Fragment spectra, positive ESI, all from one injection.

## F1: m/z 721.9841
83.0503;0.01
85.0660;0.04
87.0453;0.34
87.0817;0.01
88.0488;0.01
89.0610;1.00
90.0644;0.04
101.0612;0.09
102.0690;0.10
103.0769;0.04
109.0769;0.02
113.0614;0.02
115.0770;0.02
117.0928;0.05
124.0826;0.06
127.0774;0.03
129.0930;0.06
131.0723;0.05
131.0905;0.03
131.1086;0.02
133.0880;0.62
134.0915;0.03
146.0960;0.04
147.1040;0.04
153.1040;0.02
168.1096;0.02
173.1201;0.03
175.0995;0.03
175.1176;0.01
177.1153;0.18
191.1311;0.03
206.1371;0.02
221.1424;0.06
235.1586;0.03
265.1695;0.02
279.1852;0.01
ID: No confident match or formula. tR 8.0 min.

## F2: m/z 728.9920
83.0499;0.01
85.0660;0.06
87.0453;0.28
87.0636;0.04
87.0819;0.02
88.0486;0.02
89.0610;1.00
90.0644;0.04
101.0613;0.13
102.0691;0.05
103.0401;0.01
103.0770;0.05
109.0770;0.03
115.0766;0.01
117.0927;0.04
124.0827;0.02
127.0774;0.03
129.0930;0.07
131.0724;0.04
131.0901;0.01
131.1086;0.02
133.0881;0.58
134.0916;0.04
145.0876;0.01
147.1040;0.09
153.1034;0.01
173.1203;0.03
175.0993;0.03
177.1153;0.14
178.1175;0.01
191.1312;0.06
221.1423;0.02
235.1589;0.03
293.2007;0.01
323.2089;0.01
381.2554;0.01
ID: No confident match or formula. tR 8.2 min.

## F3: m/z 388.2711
69.0333;0.02
69.0696;0.04
71.0489;0.03
80.0492;0.01
81.0332;0.02
81.0696;0.01
83.0489;0.02
83.0852;0.02
84.0441;0.09 [C4H6NO+]
95.0852;0.01
96.0441;0.34 [C5H6NO+]
97.0281;0.03
97.1009;0.02
98.0598;0.06 [C5H8NO+]
99.0438;0.04 [C5H7O2+]
101.0231;0.02
108.0442;0.02
109.0281;0.06 [C6H5O2+]
109.1009;0.01
114.0547;0.01
121.1009;0.02
126.0547;0.31 [C6H8NO2+]
127.0387;0.02
135.1167;0.01
144.0653;1.00 [C6H10NO3+]
144.0860;0.01
162.0760;0.03
191.1794;0.02
226.2168;0.02
292.2276;0.01
304.2277;0.04 [C19H30NO2+ (loss of CH8O4)]
322.2382;0.11 [C19H32NO3+ (loss of CH6O3)]
352.2492;0.01
370.2596;0.02
ID: Ion formula C20H38NO6+; adduct and structure open. tR 8.1 min.

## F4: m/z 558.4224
73.0284;0.70 [C3H5O2+]
73.0648;0.03
80.0545;0.11
85.0650;0.03
87.0441;0.34 [C4H7O2+]
89.0598;1.00 [C4H9O2+]
90.0632;0.05
97.0647;0.04
99.0806;0.05 [C6H11O+]
101.0599;0.14 [C5H9O2+]
101.0963;0.04
102.0677;0.17
103.0392;0.04 [C4H7O3+]
103.0756;0.04 [C5H11O2+]
109.0757;0.02
113.0598;0.03
115.0756;0.12 [C6H11O2+]
117.0912;0.69 [C6H13O2+]
124.0810;0.08
129.0910;0.05 [C7H13O2+]
131.0708;0.03
131.0888;0.03
133.0862;0.55
134.0896;0.05
146.0938;0.03
147.1019;0.04 [C7H15O3+]
172.1339;0.16 [C9H18NO2+]
173.1179;0.03
175.1335;0.32 [C9H19O3+]
177.1128;0.17 [C8H17O4+]
191.1276;0.02
221.1400;0.03
233.1761;0.14
251.1866;0.02
291.2190;0.04
541.3951;0.03
ID: C27H60NO10+; most likely C27H56O10 as [M+NH4]+. No structure assigned. tR 8.3 min.

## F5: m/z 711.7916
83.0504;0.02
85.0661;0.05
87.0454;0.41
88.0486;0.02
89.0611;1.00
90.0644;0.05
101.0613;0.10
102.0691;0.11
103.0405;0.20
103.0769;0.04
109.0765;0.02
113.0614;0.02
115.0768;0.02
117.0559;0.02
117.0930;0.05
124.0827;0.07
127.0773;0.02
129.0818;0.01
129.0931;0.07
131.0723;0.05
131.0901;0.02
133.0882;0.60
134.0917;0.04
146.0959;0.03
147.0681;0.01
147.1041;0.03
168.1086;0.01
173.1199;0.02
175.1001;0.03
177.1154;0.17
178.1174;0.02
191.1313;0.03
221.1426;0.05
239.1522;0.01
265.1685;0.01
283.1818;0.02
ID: Unassigned. tR 8.1 min.

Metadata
Source: Escherichia coli
MS platform: Orbitrap ID-X
Sample: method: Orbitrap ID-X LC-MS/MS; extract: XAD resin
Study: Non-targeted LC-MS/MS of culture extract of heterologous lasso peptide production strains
